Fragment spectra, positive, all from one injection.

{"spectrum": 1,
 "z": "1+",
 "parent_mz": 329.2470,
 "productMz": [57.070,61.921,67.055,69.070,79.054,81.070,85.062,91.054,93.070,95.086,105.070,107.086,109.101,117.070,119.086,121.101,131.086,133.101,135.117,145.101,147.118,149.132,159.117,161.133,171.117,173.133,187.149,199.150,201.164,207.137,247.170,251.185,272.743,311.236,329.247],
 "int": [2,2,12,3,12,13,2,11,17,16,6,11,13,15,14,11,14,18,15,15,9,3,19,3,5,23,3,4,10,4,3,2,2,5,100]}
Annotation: The ion is C22H33O2+. Observed at 402 s.
Assigned peaks: m/z 329.247 C22H33O2+ (precursor) | m/z 311.236 C22H31O+ (loss of H2O) | m/z 247.170 C16H23O2+ (loss of C6H10) | m/z 207.137 C13H19O2+ (loss of C9H14) | m/z 201.164 C15H21+ (loss of C7H12O2) | m/z 187.149 C14H19+ (loss of C8H14O2) | m/z 173.133 C13H17+ (loss of C9H16O2) | m/z 171.117 C13H15+ (loss of C9H18O2) | m/z 161.133 C12H17+ (loss of C10H16O2) | m/z 159.117 C12H15+ (loss of C10H18O2) | m/z 149.132 C11H17+ (loss of C11H16O2) | m/z 147.118 C11H15+ (loss of C11H18O2) | m/z 145.101 C11H13+ (loss of C11H20O2) | m/z 135.117 C10H15+ (loss of C12H18O2) | m/z 133.101 C10H13+ (loss of C12H20O2) | m/z 131.086 C10H11+ (loss of C12H22O2) | m/z 121.101 C9H13+ | m/z 119.086 C9H11+ | m/z 117.070 C9H9+ | m/z 109.101 C8H13+ | m/z 107.086 C8H11+ | m/z 105.070 C8H9+ | m/z 95.086 C7H11+ | m/z 93.070 C7H9+ | m/z 91.054 C7H7+ | m/z 81.070 C6H9+ | m/z 79.054 C6H7+ | m/z 69.070 C5H9+ | m/z 67.055 C5H7+ | m/z 57.070 C4H9+

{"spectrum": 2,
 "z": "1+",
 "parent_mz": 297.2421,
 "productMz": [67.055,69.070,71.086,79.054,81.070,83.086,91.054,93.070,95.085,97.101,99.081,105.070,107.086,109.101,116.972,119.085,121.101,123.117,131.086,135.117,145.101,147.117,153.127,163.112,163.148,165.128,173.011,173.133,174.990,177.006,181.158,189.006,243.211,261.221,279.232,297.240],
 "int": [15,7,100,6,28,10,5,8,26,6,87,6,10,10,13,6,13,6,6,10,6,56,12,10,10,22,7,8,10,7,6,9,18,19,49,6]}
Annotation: The ion is C18H33O3+. Observed at 404 s.
Assigned peaks: m/z 297.240 C18H33O3+ (precursor) | m/z 279.232 C18H31O2+ (loss of H2O) | m/z 261.221 C18H29O+ (loss of 2 H2O) | m/z 243.211 C18H27+ (loss of 3 H2O) | m/z 181.158 C12H21O+ (loss of C6H12O2) | m/z 165.128 C11H17O+ (loss of C7H16O2) | m/z 163.148 C12H19+ (loss of C6H14O3) | m/z 163.112 C11H15O+ (loss of C7H18O2) | m/z 153.127 C10H17O+ (loss of C8H16O2) | m/z 147.117 C11H15+ (loss of C7H18O3) | m/z 145.101 C11H13+ (loss of C7H20O3) | m/z 135.117 C10H15+ (loss of C8H18O3) | m/z 131.086 C10H11+ (loss of C8H22O3) | m/z 123.117 C9H15+ (loss of C9H18O3) | m/z 121.101 C9H13+ (loss of C9H20O3) | m/z 119.085 C9H11+ (loss of C9H22O3) | m/z 109.101 C8H13+ (loss of C10H20O3) | m/z 107.086 C8H11+ (loss of C10H22O3) | m/z 105.070 C8H9+ (loss of C10H24O3) | m/z 99.081 C6H11O+ (loss of C12H22O2) | m/z 97.101 C7H13+ | m/z 95.085 C7H11+ | m/z 93.070 C7H9+ | m/z 91.054 C7H7+ | m/z 83.086 C6H11+ | m/z 81.070 C6H9+ | m/z 79.054 C6H7+ | m/z 71.086 C5H11+ | m/z 69.070 C5H9+ | m/z 67.055 C5H7+

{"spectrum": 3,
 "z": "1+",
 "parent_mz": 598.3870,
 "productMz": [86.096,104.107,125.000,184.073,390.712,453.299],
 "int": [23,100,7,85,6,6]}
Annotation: [M+H]+ of LPC 24:5, C32H56NO7P (rule-based lipid annotation). The chain is known only by its carbons and double bonds. Observed at 406 s.
Assigned peaks: m/z 184.073 C5H15NO4P+ | m/z 125.000 C2H6O4P+ | m/z 104.107 C5H14NO+ | m/z 86.096 C5H12N+

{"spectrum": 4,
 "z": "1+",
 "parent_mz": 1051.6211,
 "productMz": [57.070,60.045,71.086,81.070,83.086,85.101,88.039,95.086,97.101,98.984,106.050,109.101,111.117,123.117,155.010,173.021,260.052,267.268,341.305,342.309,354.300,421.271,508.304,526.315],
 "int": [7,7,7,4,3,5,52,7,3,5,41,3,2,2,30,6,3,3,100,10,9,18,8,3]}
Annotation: The ion is C48H97N2O18P2+. Class: Glycerophospholipids. Observed at 408 s.
Assigned peaks: m/z 354.300 C21H40NO3+ | m/z 341.305 C21H41O3+ | m/z 173.021 C3H10O6P+ | m/z 155.010 C3H8O5P+ | m/z 106.050 C3H8NO3+ | m/z 98.984 H4O4P+ | m/z 95.086 C7H11+ | m/z 88.039 C3H6NO2+ | m/z 85.101 C6H13+ | m/z 71.086 C5H11+ | m/z 60.045 C2H6NO+ | m/z 57.070 C4H9+

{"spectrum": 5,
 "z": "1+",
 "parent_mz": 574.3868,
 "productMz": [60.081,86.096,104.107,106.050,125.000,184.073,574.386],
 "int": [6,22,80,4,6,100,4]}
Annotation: Lipid: LPC 22:3 (C30H56NO7P, [M+H]+). Observed at 408 s.
Assigned peaks: m/z 574.386 C30H57NO7P+ (precursor) | m/z 184.073 C5H15NO4P+ | m/z 125.000 C2H6O4P+ | m/z 106.050 C3H8NO3+ | m/z 104.107 C5H14NO+ | m/z 86.096 C5H12N+ | m/z 60.081 C3H10N+

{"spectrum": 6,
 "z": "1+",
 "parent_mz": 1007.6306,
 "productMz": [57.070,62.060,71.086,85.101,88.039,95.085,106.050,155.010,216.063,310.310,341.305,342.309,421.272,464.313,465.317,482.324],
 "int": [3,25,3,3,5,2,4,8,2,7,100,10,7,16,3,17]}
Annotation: Unassigned. Observed at 408 s.

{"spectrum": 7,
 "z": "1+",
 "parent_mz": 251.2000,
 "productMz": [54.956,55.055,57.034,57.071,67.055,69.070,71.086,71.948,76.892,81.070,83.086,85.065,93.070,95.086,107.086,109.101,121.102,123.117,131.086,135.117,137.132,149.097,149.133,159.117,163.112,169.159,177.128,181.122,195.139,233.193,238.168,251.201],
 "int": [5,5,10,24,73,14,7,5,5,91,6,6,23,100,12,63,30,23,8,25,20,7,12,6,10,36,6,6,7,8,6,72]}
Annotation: The ion is C16H27O2+. Class: Fatty Acyls. Observed at 411 s.
Assigned peaks: m/z 251.201 C16H27O2+ (precursor) | m/z 195.139 C12H19O2+ (loss of C4H8) | m/z 181.122 C11H17O2+ (loss of C5H10) | m/z 177.128 C12H17O+ (loss of C4H10O) | m/z 169.159 C11H21O+ (loss of C5H6O) | m/z 163.112 C11H15O+ (loss of C5H12O) | m/z 149.133 C11H17+ (loss of C5H10O2) | m/z 149.097 C10H13O+ (loss of C6H14O) | m/z 137.132 C10H17+ (loss of C6H10O2) | m/z 135.117 C10H15+ (loss of C6H12O2) | m/z 131.086 C10H11+ (loss of C6H16O2) | m/z 123.117 C9H15+ (loss of C7H12O2) | m/z 121.102 C9H13+ (loss of C7H14O2) | m/z 109.101 C8H13+ (loss of C8H14O2) | m/z 107.086 C8H11+ (loss of C8H16O2) | m/z 95.086 C7H11+ (loss of C9H16O2) | m/z 93.070 C7H9+ (loss of C9H18O2) | m/z 85.065 C5H9O+ (loss of C11H18O) | m/z 83.086 C6H11+ (loss of C10H16O2) | m/z 81.070 C6H9+ (loss of C10H18O2) | m/z 71.086 C5H11+ (loss of C11H16O2) | m/z 69.070 C5H9+ (loss of C11H18O2) | m/z 67.055 C5H7+ (loss of C11H20O2) | m/z 57.071 C4H9+ (loss of C12H18O2) | m/z 57.034 C3H5O+ (loss of C13H22O) | m/z 55.055 C4H7+ (loss of C12H20O2)

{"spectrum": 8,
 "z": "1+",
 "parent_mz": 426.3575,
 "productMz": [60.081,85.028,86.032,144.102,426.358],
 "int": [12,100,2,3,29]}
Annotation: The ion is C25H48NO4+. Observed at 412 s.
Assigned peaks: m/z 426.358 C25H48NO4+ (precursor) | m/z 85.028 C4H5O2+ | m/z 60.081 C3H10N+

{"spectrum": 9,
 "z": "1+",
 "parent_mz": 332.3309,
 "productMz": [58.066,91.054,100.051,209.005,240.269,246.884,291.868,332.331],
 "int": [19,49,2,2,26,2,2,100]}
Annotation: The ion is C23H42N+. Observed at 416 s.
Assigned peaks: m/z 332.331 C23H42N+ (precursor) | m/z 240.269 C16H34N+ (loss of C7H8) | m/z 91.054 C7H7+ | m/z 58.066 C3H8N+

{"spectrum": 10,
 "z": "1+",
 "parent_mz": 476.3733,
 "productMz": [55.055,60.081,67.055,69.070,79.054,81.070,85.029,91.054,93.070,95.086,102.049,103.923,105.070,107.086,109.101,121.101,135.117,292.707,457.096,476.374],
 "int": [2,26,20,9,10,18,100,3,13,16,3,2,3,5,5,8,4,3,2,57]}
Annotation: The ion is C29H50NO4+. Observed at 417 s.
Assigned peaks: m/z 476.374 C29H50NO4+ (precursor) | m/z 135.117 C10H15+ | m/z 121.101 C9H13+ | m/z 109.101 C8H13+ | m/z 107.086 C8H11+ | m/z 95.086 C7H11+ | m/z 93.070 C7H9+ | m/z 85.029 C4H5O2+ | m/z 81.070 C6H9+ | m/z 79.054 C6H7+ | m/z 69.070 C5H9+ | m/z 67.055 C5H7+ | m/z 60.081 C3H10N+

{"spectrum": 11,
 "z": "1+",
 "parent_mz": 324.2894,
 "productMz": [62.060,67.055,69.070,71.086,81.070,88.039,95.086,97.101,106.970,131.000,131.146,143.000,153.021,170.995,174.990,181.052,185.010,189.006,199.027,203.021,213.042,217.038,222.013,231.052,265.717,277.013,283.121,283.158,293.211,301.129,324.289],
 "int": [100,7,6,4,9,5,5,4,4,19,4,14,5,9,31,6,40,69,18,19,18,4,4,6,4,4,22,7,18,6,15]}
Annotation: N-acylethanolamine; NAE 18:2; C20H37NO2; [M+H]+. Observed at 418 s.
Assigned peaks: m/z 324.289 C20H38NO2+ (precursor) | m/z 95.086 C7H11+ | m/z 88.039 C3H6NO2+ | m/z 81.070 C6H9+ | m/z 69.070 C5H9+ | m/z 67.055 C5H7+ | m/z 62.060 C2H8NO+

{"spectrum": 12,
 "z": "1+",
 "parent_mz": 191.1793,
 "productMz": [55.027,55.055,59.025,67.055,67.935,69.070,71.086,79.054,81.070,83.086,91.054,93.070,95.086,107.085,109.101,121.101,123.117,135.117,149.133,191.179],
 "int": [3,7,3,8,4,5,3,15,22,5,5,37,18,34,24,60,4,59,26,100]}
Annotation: The ion is C14H23+. Observed at 419 s.
Assigned peaks: m/z 191.179 C14H23+ (precursor) | m/z 149.133 C11H17+ (loss of C3H6) | m/z 135.117 C10H15+ (loss of C4H8) | m/z 123.117 C9H15+ (loss of C5H8) | m/z 121.101 C9H13+ (loss of C5H10) | m/z 109.101 C8H13+ (loss of C6H10) | m/z 107.085 C8H11+ (loss of C6H12) | m/z 95.086 C7H11+ (loss of C7H12) | m/z 93.070 C7H9+ (loss of C7H14) | m/z 91.054 C7H7+ (loss of C7H16) | m/z 83.086 C6H11+ (loss of C8H12) | m/z 81.070 C6H9+ (loss of C8H14) | m/z 79.054 C6H7+ (loss of C8H16) | m/z 71.086 C5H11+ (loss of C9H12) | m/z 69.070 C5H9+ (loss of C9H14) | m/z 67.055 C5H7+ (loss of C9H16) | m/z 55.055 C4H7+ (loss of C10H16)

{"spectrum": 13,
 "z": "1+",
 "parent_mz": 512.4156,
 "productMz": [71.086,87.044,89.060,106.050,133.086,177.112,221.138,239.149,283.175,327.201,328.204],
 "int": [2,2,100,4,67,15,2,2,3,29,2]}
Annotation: Ion C26H58NO8+, likely [M+NH4]+ of C26H54O8; structure open. Observed at 419 s.
Assigned peaks: m/z 327.201 C14H31O8+ (loss of C12H27N) | m/z 177.112 C8H17O4+ | m/z 133.086 C6H13O3+ | m/z 89.060 C4H9O2+
Ranked candidates for C26H54O8 [M+NH4]+: Dodecylheptaglycol, CCCCCCCCCCCCOCCOCCOCCOCCOCCOCCOCCO, p=0.30 | CCCCCCCCCCC(C)OCCOCCOCCOCCOCCOCCOCCO (in silico), p=0.05 | other, p=0.65

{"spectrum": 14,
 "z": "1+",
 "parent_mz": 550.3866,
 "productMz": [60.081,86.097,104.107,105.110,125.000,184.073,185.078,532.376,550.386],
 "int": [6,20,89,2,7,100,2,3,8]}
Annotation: [M+H]+ of LPC 20:1, C28H56NO7P (rule-based lipid annotation). The chain is known only by its carbons and double bonds. Observed at 419 s.
Assigned peaks: m/z 550.386 C28H57NO7P+ (precursor) | m/z 184.073 C5H15NO4P+ | m/z 125.000 C2H6O4P+ | m/z 104.107 C5H14NO+ | m/z 86.097 C5H12N+ | m/z 60.081 C3H10N+

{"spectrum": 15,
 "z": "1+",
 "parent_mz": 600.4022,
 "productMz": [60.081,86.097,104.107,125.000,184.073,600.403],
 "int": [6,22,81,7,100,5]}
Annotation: [M+H]+ of LPC 24:4, C32H58NO7P (rule-based lipid annotation). Observed at 420 s.
Assigned peaks: m/z 600.403 C32H59NO7P+ (precursor) | m/z 184.073 C5H15NO4P+ | m/z 125.000 C2H6O4P+ | m/z 104.107 C5H14NO+ | m/z 86.097 C5H12N+ | m/z 60.081 C3H10N+

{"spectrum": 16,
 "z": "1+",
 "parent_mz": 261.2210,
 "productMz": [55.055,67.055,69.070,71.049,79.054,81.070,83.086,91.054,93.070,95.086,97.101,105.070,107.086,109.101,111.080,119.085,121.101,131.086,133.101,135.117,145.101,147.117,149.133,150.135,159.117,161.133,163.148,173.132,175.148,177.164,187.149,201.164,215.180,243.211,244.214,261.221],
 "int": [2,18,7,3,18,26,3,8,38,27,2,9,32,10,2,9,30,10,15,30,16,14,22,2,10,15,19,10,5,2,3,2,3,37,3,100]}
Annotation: The ion is C18H29O+. Observed at 420 s.
Assigned peaks: m/z 261.221 C18H29O+ (precursor) | m/z 243.211 C18H27+ (loss of H2O) | m/z 215.180 C16H23+ (loss of C2H6O) | m/z 201.164 C15H21+ (loss of C3H8O) | m/z 187.149 C14H19+ (loss of C4H10O) | m/z 177.164 C13H21+ (loss of C5H8O) | m/z 175.148 C13H19+ (loss of C5H10O) | m/z 173.132 C13H17+ (loss of C5H12O) | m/z 163.148 C12H19+ (loss of C6H10O) | m/z 161.133 C12H17+ (loss of C6H12O) | m/z 159.117 C12H15+ (loss of C6H14O) | m/z 149.133 C11H17+ (loss of C7H12O) | m/z 147.117 C11H15+ (loss of C7H14O) | m/z 145.101 C11H13+ (loss of C7H16O) | m/z 135.117 C10H15+ (loss of C8H14O) | m/z 133.101 C10H13+ (loss of C8H16O) | m/z 131.086 C10H11+ (loss of C8H18O) | m/z 121.101 C9H13+ (loss of C9H16O) | m/z 119.085 C9H11+ (loss of C9H18O) | m/z 111.080 C7H11O+ (loss of C11H18) | m/z 109.101 C8H13+ (loss of C10H16O) | m/z 107.086 C8H11+ (loss of C10H18O) | m/z 105.070 C8H9+ (loss of C10H20O) | m/z 97.101 C7H13+ (loss of C11H16O) | m/z 95.086 C7H11+ (loss of C11H18O) | m/z 93.070 C7H9+ (loss of C11H20O) | m/z 91.054 C7H7+ (loss of C11H22O) | m/z 83.086 C6H11+ (loss of C12H18O) | m/z 81.070 C6H9+ (loss of C12H20O) | m/z 79.054 C6H7+ (loss of C12H22O) | m/z 71.049 C4H7O+ (loss of C14H22) | m/z 69.070 C5H9+ (loss of C13H20O) | m/z 67.055 C5H7+ (loss of C13H22O) | m/z 55.055 C4H7+

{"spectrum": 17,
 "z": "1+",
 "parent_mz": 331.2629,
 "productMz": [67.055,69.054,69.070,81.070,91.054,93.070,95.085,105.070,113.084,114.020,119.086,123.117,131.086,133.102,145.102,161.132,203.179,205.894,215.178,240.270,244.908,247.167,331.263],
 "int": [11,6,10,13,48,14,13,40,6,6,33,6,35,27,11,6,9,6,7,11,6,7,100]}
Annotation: The ion is C22H35O2+. Observed at 420 s.
Assigned peaks: m/z 331.263 C22H35O2+ (precursor) | m/z 203.179 C15H23+ (loss of C7H12O2) | m/z 161.132 C12H17+ (loss of C10H18O2) | m/z 145.102 C11H13+ (loss of C11H22O2) | m/z 133.102 C10H13+ (loss of C12H22O2) | m/z 131.086 C10H11+ | m/z 123.117 C9H15+ | m/z 119.086 C9H11+ | m/z 105.070 C8H9+ | m/z 95.085 C7H11+ | m/z 93.070 C7H9+ | m/z 91.054 C7H7+ | m/z 81.070 C6H9+ | m/z 69.070 C5H9+ | m/z 67.055 C5H7+

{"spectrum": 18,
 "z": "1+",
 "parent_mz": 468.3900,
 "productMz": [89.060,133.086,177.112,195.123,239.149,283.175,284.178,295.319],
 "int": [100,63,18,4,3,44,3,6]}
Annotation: Ion C24H54NO7+, likely [M+NH4]+ of C24H50O7; structure open. Observed at 421 s.
Assigned peaks: m/z 283.175 C12H27O7+ (loss of C12H27N)
Ranked candidates for C24H50O7 [M+NH4]+: Hexaethylene glycol monododecyl ether, CCCCCCCCCCCCOCCOCCOCCOCCOCCOCCO, p=0.15 | CCCCCCCCCCC(C)OCCOCCOCCOCCOCCOCCO (in silico), p=0.05 | CCCCCCCC(CCCC)OCCOCCOCCOCCOCCOCCO, p=0.04 | other, p=0.76

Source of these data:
Organism: Mus musculus
Mass spectrometer: Q Exactive
Study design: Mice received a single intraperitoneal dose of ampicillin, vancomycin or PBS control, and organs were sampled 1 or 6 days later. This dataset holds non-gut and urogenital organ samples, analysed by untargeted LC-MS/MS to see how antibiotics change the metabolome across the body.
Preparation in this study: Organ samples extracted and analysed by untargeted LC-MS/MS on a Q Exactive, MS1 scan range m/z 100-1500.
Material: spleen
Sex: female
Project: ABX 3D Mouse Plates 22-28
Keywords: 3DMouse
